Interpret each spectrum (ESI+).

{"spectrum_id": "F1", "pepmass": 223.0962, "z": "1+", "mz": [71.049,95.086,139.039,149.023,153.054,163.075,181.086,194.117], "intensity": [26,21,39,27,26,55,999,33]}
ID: Ion formula C12H15O4+; adduct and structure open. Likely class: Fatty Acyls.
Annotated peaks: 181.086: C10H13O3+ (C2H2O lost) | 163.075: C10H11O2+ (C2H4O2 lost)

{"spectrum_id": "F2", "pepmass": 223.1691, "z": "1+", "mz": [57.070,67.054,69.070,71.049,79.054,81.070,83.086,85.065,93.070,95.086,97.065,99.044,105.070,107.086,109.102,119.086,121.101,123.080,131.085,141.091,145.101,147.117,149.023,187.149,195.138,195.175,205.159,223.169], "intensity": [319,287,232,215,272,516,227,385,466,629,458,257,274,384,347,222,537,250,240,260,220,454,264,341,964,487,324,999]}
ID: Ion formula C14H23O2+; adduct and structure open.
Annotated peaks: 223.169: C14H23O2+ (precursor) | 205.159: C14H21O+ (H2O lost) | 195.175: C13H23O+ (CO lost) | 195.138: C12H19O2+ (C2H4 lost) | 187.149: C14H19+ (2 H2O lost) | 147.117: C11H15+ (C3H8O2 lost) | 145.101: C11H13+ (C3H10O2 lost) | 141.091: C8H13O2+ (C6H10 lost) | 123.080: C8H11O+ | 121.101: C9H13+ | 119.086: C9H11+ | 109.102: C8H13+ | 107.086: C8H11+ | 105.070: C8H9+ | 99.044: C5H7O2+ | 97.065: C6H9O+ | 95.086: C7H11+ | 93.070: C7H9+ | 85.065: C5H9O+ | 83.086: C6H11+ | 81.070: C6H9+ | 79.054: C6H7+ | 71.049: C4H7O+ | 69.070: C5H9+ | 67.054: C5H7+ | 57.070: C4H9+

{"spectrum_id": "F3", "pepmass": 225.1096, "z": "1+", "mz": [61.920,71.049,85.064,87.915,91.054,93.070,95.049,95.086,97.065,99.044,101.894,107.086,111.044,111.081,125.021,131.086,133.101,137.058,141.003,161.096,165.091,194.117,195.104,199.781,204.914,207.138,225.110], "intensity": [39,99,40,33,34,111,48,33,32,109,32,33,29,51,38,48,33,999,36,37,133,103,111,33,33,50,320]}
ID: Ion C10H18NaO4+, likely [M+Na]+ of C10H18O4; structure open.
Annotated peaks: 225.110: C10H18NaO4+ (precursor) | 165.091: C10H13O2+ (H5NaO2 lost) | 137.058: C6H10NaO2+ (C4H8O2 lost) | 131.086: C10H11+ (H7NaO4 lost) | 111.081: C7H11O+ | 99.044: C5H7O2+ | 95.049: C6H7O+ | 93.070: C7H9+ | 85.064: C5H9O+ | 71.049: C4H7O+

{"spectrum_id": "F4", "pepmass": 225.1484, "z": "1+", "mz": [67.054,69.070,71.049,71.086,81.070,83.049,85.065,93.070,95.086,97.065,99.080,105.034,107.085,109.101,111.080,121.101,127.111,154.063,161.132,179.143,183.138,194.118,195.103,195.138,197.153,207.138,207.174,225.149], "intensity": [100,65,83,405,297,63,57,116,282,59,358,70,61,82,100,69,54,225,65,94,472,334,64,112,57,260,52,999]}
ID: Ion formula C13H21O3+; adduct and structure open.
Annotated peaks: 225.149: C13H21O3+ (precursor) | 207.138: C13H19O2+ (H2O lost) | 197.153: C12H21O2+ (CO lost) | 195.138: C12H19O2+ (CH2O lost) | 183.138: C11H19O2+ (C2H2O lost) | 179.143: C12H19O+ (CH2O2 lost) | 161.132: C12H17+ (CH2O2 + H2O lost) | 154.063: C8H10O3+• | 127.111: C8H15O+ (C5H6O2 lost) | 121.101: C9H13+ | 111.080: C7H11O+ | 109.101: C8H13+ | 107.085: C8H11+ | 105.034: C7H5O+ | 99.080: C6H11O+ | 97.065: C6H9O+ | 95.086: C7H11+ | 93.070: C7H9+ | 85.065: C5H9O+ | 83.049: C5H7O+ | 81.070: C6H9+ | 71.086: C5H11+ | 71.049: C4H7O+ | 69.070: C5H9+ | 67.054: C5H7+

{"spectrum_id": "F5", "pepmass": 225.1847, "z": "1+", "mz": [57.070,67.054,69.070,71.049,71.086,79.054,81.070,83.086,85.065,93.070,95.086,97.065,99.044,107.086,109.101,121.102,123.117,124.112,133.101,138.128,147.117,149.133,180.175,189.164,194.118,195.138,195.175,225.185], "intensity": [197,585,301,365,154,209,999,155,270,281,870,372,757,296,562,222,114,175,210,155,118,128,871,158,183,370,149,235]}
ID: Ion formula C14H25O2+; adduct and structure open.
Annotated peaks: 225.185: C14H25O2+ (precursor) | 195.175: C13H23O+ (CH2O lost) | 195.138: C12H19O2+ (C2H6 lost) | 189.164: C14H21+ (2 H2O lost) | 149.133: C11H17+ (C3H8O2 lost) | 147.117: C11H15+ (C3H10O2 lost) | 123.117: C9H15+ | 121.102: C9H13+ | 109.101: C8H13+ | 107.086: C8H11+ | 99.044: C5H7O2+ | 97.065: C6H9O+ | 95.086: C7H11+ | 93.070: C7H9+ | 85.065: C5H9O+ | 83.086: C6H11+ | 81.070: C6H9+ | 79.054: C6H7+ | 71.086: C5H11+ | 71.049: C4H7O+ | 69.070: C5H9+ | 67.054: C5H7+ | 57.070: C4H9+

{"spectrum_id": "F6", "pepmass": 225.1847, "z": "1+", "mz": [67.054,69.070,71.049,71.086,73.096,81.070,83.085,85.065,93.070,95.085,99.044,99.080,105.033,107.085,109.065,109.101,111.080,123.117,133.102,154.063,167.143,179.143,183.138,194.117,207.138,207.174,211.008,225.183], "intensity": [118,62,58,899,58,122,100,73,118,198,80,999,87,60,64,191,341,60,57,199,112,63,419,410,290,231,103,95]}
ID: Ion formula C14H25O2+; adduct and structure open.
Annotated peaks: 225.183: C14H25O2+ (precursor) | 207.174: C14H23O+ (H2O lost) | 183.138: C11H19O2+ (C3H6 lost) | 179.143: C12H19O+ (C2H6O lost) | 167.143: C11H19O+ (C3H6O lost) | 123.117: C9H15+ | 111.080: C7H11O+ | 109.101: C8H13+ | 109.065: C7H9O+ | 107.085: C8H11+ | 99.080: C6H11O+ | 99.044: C5H7O2+ | 95.085: C7H11+ | 93.070: C7H9+ | 85.065: C5H9O+ | 83.085: C6H11+ | 81.070: C6H9+ | 71.086: C5H11+ | 71.049: C4H7O+ | 69.070: C5H9+ | 67.054: C5H7+

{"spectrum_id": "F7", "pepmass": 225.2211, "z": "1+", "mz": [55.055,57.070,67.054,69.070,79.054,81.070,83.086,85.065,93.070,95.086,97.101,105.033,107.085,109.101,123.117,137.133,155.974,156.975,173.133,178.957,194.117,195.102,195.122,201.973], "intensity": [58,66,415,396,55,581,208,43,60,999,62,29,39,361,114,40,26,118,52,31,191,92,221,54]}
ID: Ion formula C15H29O+; adduct and structure open.
Possible structures (probability): Cyclopentadecanone, O=C1CCCCCCCCCCCCCC1 as [M+H]+ (0.11) | 15-hydroxypentadecan-2-one, CC(=O)CCCCCCCCCCCCCO as [M+H-H2O]+ (0.08) | 13-hydroxypentadecan-2-one, CCC(O)CCCCCCCCCCC(C)=O as [M+H-H2O]+ (0.05) | none of these (0.76)
Annotated peaks: 137.133: C10H17+ (C5H12O lost) | 123.117: C9H15+ | 109.101: C8H13+ | 97.101: C7H13+ | 95.086: C7H11+ | 93.070: C7H9+ | 85.065: C5H9O+ | 83.086: C6H11+ | 81.070: C6H9+ | 79.054: C6H7+ | 69.070: C5H9+ | 67.054: C5H7+ | 57.070: C4H9+ | 55.055: C4H7+

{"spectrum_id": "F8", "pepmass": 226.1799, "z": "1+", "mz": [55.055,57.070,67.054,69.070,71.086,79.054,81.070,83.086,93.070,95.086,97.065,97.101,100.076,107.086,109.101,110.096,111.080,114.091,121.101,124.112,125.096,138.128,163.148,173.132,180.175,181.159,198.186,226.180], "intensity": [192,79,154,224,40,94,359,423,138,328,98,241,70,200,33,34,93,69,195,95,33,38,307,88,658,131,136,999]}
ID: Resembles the [M+H-H2O]+ spectrum of FA 13:1;O2 (m/z 227.1642); the precursor differs by +HN -O. Ion formula C13H24NO2+. Reads as O replaced by NH (such as acid to amide). The scaffold is a hypothesis. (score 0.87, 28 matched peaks).
Annotated peaks: 226.180: C13H24NO2+ (precursor) | 181.159: C12H21O+ (CH3NO lost) | 180.175: C12H22N+ (CH2O2 lost) | 163.148: C12H19+ (CH5NO2 lost) | 138.128: C9H16N+ (C4H8O2 lost) | 125.096: C8H13O+ | 124.112: C8H14N+ | 121.101: C9H13+ | 114.091: C6H12NO+ | 111.080: C7H11O+ | 110.096: C7H12N+ | 109.101: C8H13+ | 107.086: C8H11+ | 100.076: C5H10NO+ | 97.101: C7H13+ | 97.065: C6H9O+ | 95.086: C7H11+ | 93.070: C7H9+ | 83.086: C6H11+ | 81.070: C6H9+ | 79.054: C6H7+ | 71.086: C5H11+ | 69.070: C5H9+ | 67.054: C5H7+ | 57.070: C4H9+ | 55.055: C4H7+

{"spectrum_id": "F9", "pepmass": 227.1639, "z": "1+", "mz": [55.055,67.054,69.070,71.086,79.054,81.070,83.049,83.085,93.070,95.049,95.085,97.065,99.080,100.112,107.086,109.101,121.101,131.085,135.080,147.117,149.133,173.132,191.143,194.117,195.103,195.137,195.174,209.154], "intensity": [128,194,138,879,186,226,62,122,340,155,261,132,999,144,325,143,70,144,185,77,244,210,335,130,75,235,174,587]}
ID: Ion formula C13H23O3+; adduct and structure open.
Annotated peaks: 209.154: C13H21O2+ (H2O lost) | 195.137: C12H19O2+ (CH4O lost) | 191.143: C13H19O+ (2 H2O lost) | 173.132: C13H17+ (3 H2O lost) | 149.133: C11H17+ (C2H6O3 lost) | 147.117: C11H15+ (C2H8O3 lost) | 131.085: C10H11+ (C3H12O3 lost) | 121.101: C9H13+ | 109.101: C8H13+ | 107.086: C8H11+ | 99.080: C6H11O+ | 97.065: C6H9O+ | 95.085: C7H11+ | 95.049: C6H7O+ | 93.070: C7H9+ | 83.085: C6H11+ | 83.049: C5H7O+ | 81.070: C6H9+ | 79.054: C6H7+ | 71.086: C5H11+ | 69.070: C5H9+ | 67.054: C5H7+ | 55.055: C4H7+

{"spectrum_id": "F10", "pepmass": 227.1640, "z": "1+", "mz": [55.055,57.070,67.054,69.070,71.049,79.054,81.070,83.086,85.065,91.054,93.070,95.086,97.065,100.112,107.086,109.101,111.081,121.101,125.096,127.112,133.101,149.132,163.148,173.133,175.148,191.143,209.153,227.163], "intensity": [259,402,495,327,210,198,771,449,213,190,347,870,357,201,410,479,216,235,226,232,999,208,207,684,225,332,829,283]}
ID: Ion formula C13H23O3+; adduct and structure open.
Annotated peaks: 227.163: C13H23O3+ (precursor) | 209.153: C13H21O2+ (H2O lost) | 191.143: C13H19O+ (2 H2O lost) | 173.133: C13H17+ (3 H2O lost) | 163.148: C12H19+ (CH2O2 + H2O lost) | 149.132: C11H17+ (C2H6O3 lost) | 133.101: C10H13+ (C3H10O3 lost) | 127.112: C8H15O+ | 125.096: C8H13O+ | 121.101: C9H13+ | 111.081: C7H11O+ | 109.101: C8H13+ | 107.086: C8H11+ | 97.065: C6H9O+ | 95.086: C7H11+ | 93.070: C7H9+ | 91.054: C7H7+ | 85.065: C5H9O+ | 83.086: C6H11+ | 81.070: C6H9+ | 79.054: C6H7+ | 71.049: C4H7O+ | 69.070: C5H9+ | 67.054: C5H7+ | 57.070: C4H9+ | 55.055: C4H7+

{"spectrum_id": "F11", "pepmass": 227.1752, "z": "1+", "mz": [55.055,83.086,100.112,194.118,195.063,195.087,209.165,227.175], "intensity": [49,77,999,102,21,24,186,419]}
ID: Ion formula C12H23N2O2+; adduct and structure open.
Annotated peaks: 227.175: C12H23N2O2+ (precursor) | 209.165: C12H21N2O+ (H2O lost) | 100.112: C6H14N+ | 83.086: C6H11+ | 55.055: C4H7+

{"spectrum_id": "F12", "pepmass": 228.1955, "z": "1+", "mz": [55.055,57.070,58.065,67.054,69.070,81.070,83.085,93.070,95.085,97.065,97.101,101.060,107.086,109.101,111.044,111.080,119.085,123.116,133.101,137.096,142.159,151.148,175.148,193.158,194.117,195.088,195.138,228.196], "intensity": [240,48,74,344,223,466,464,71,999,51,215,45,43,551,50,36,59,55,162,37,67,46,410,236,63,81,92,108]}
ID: Ion formula C13H26NO2+; adduct and structure open. Likely class: Fatty Acyls.
Annotated peaks: 228.196: C13H26NO2+ (precursor) | 193.158: C13H21O+ (H2O + NH3 lost) | 175.148: C13H19+ (2 H2O + NH3 lost) | 151.148: C11H19+ (C2H7NO2 lost) | 142.159: C9H20N+ (C4H6O2 lost) | 133.101: C10H13+ (C3H13NO2 lost) | 123.116: C9H15+ | 119.085: C9H11+ | 111.044: C6H7O2+ | 109.101: C8H13+ | 107.086: C8H11+ | 101.060: C5H9O2+ | 97.101: C7H13+ | 97.065: C6H9O+ | 95.085: C7H11+ | 93.070: C7H9+ | 83.085: C6H11+ | 81.070: C6H9+ | 69.070: C5H9+ | 67.054: C5H7+ | 58.065: C3H8N+ | 57.070: C4H9+ | 55.055: C4H7+

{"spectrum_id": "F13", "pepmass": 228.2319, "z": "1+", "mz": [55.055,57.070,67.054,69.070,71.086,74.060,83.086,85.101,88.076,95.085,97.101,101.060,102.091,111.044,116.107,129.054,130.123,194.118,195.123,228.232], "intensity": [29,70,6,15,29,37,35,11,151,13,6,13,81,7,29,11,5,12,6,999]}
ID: Tetradecanamide, CCCCCCCCCCCCCC(N)=O or a close isomer (C14H29NO, [M+H]+). Likely class: Fatty Acyls.
Possible structures for C14H29NO [M+H]+ (probability): Tetradecanamide, CCCCCCCCCCCCCC(N)=O (0.92) | none of these (0.08)
Annotated peaks: 228.232: C14H30NO+ (precursor) | 116.107: C6H14NO+ | 102.091: C5H12NO+ | 95.085: C7H11+ | 88.076: C4H10NO+ | 85.101: C6H13+ | 83.086: C6H11+ | 74.060: C3H8NO+ | 71.086: C5H11+ | 69.070: C5H9+ | 67.054: C5H7+ | 57.070: C4H9+ | 55.055: C4H7+

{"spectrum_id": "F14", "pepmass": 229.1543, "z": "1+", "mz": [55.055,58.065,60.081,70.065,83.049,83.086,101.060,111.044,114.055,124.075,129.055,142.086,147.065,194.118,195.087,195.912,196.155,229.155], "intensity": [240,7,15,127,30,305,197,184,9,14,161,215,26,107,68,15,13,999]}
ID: Ion formula C11H21N2O3+; adduct and structure open.
Annotated peaks: 229.155: C11H21N2O3+ (precursor) | 194.118: C11H16NO2+ (H2O + NH3 lost) | 142.086: C7H12NO2+ (C4H9NO lost) | 129.055: C6H9O3+ | 124.075: C7H10NO+ | 111.044: C6H7O2+ | 101.060: C5H9O2+ | 83.086: C6H11+ | 83.049: C5H7O+ | 70.065: C4H8N+ | 60.081: C3H10N+ | 55.055: C4H7+

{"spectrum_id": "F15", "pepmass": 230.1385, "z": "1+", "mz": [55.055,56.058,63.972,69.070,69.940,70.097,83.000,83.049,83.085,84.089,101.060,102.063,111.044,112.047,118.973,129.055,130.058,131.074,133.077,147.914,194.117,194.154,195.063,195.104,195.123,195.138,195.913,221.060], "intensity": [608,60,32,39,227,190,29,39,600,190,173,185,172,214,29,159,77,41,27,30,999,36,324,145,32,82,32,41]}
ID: Ion formula C11H20NO4+; adduct and structure open.
Annotated peaks: 194.117: C11H16NO2+ (2 H2O lost) | 129.055: C6H9O3+ | 111.044: C6H7O2+ | 101.060: C5H9O2+ | 83.085: C6H11+ | 55.055: C4H7+

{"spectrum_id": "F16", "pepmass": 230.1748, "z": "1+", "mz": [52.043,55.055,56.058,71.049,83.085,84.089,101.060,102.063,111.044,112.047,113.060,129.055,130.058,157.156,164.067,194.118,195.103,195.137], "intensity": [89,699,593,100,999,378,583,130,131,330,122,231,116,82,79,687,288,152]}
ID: Ion formula C12H24NO3+; adduct and structure open.
Annotated peaks: 195.137: C12H19O2+ (H2O + NH3 lost) | 129.055: C6H9O3+ | 113.060: C6H9O2+ | 111.044: C6H7O2+ | 101.060: C5H9O2+ | 83.085: C6H11+ | 71.049: C4H7O+ | 55.055: C4H7+

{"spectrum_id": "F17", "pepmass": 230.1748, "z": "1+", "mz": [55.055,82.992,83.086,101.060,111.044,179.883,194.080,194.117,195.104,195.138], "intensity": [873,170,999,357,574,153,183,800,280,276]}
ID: Ion formula C12H24NO3+; adduct and structure open.
Annotated peaks: 195.138: C12H19O2+ (H2O + NH3 lost) | 111.044: C6H7O2+ | 101.060: C5H9O2+ | 83.086: C6H11+ | 55.055: C4H7+

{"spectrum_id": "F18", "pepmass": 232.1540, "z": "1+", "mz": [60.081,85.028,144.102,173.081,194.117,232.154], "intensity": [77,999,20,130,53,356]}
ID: [M+H]+ of CAR 4:0, C11H21NO4 (rule-based lipid annotation).
Annotated peaks: 232.154: C11H22NO4+ (precursor) | 173.081: C8H13O4+ (C3H9N lost) | 85.028: C4H5O2+ | 60.081: C3H10N+

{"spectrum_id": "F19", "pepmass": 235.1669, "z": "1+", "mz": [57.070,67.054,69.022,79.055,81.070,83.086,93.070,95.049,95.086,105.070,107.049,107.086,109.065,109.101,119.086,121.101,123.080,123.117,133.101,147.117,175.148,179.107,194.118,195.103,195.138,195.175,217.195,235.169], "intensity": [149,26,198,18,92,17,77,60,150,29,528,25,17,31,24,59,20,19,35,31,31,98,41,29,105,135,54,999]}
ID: Ion formula C15H23O2+; adduct and structure open.
Annotated peaks: 235.169: C15H23O2+ (precursor) | 195.138: C12H19O2+ (C3H4 lost) | 179.107: C11H15O2+ (C4H8 lost) | 175.148: C13H19+ (C2H4O2 lost) | 147.117: C11H15+ (C4H8O2 lost) | 133.101: C10H13+ | 121.101: C9H13+ | 119.086: C9H11+ | 109.101: C8H13+ | 107.086: C8H11+ | 107.049: C7H7O+ | 105.070: C8H9+ | 95.086: C7H11+ | 95.049: C6H7O+ | 93.070: C7H9+ | 81.070: C6H9+ | 67.054: C5H7+ | 57.070: C4H9+

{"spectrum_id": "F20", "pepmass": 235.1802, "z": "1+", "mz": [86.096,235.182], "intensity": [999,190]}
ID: Ion C14H23N2O+, likely [M+H]+ of C14H22N2O; structure open.
Annotated peaks: 235.182: C14H23N2O+ (precursor) | 86.096: C5H12N+

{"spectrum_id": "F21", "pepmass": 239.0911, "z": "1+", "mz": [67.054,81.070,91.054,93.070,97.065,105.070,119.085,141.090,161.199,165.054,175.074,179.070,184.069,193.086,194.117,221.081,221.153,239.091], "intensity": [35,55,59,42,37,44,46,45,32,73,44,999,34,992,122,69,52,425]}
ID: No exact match. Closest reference: 3-hydroxy-4,6-nonadienoic acid, CCC=CC=CC(O)CC(=O)O ([M+H-H2O]+ 153.0910), shifted by +86.0004 (+C3H2O3). Ion formula C12H15O5+. The link is tentative. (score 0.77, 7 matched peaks).
Annotated peaks: 239.091: C12H15O5+ (precursor) | 221.081: C12H13O4+ (H2O lost) | 193.086: C11H13O3+ (CH2O2 lost) | 179.070: C10H11O3+ (C2H4O2 lost) | 165.054: C9H9O3+ (C3H6O2 lost) | 105.070: C8H9+ | 93.070: C7H9+ | 91.054: C7H7+ | 81.070: C6H9+ | 67.054: C5H7+

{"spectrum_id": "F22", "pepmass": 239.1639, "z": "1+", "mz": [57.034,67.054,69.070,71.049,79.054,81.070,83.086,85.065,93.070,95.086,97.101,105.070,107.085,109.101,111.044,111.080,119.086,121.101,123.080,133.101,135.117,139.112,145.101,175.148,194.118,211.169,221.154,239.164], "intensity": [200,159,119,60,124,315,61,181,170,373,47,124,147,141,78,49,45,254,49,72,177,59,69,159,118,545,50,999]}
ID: Ion formula C14H23O3+; adduct and structure open.
Annotated peaks: 239.164: C14H23O3+ (precursor) | 221.154: C14H21O2+ (H2O lost) | 211.169: C13H23O2+ (CO lost) | 175.148: C13H19+ (CH2O2 + H2O lost) | 145.101: C11H13+ (C3H10O3 lost) | 139.112: C9H15O+ | 135.117: C10H15+ | 133.101: C10H13+ | 123.080: C8H11O+ | 121.101: C9H13+ | 119.086: C9H11+ | 111.080: C7H11O+ | 111.044: C6H7O2+ | 109.101: C8H13+ | 107.085: C8H11+ | 105.070: C8H9+ | 97.101: C7H13+ | 95.086: C7H11+ | 93.070: C7H9+ | 85.065: C5H9O+ | 83.086: C6H11+ | 81.070: C6H9+ | 79.054: C6H7+ | 71.049: C4H7O+ | 69.070: C5H9+ | 67.054: C5H7+ | 57.034: C3H5O+
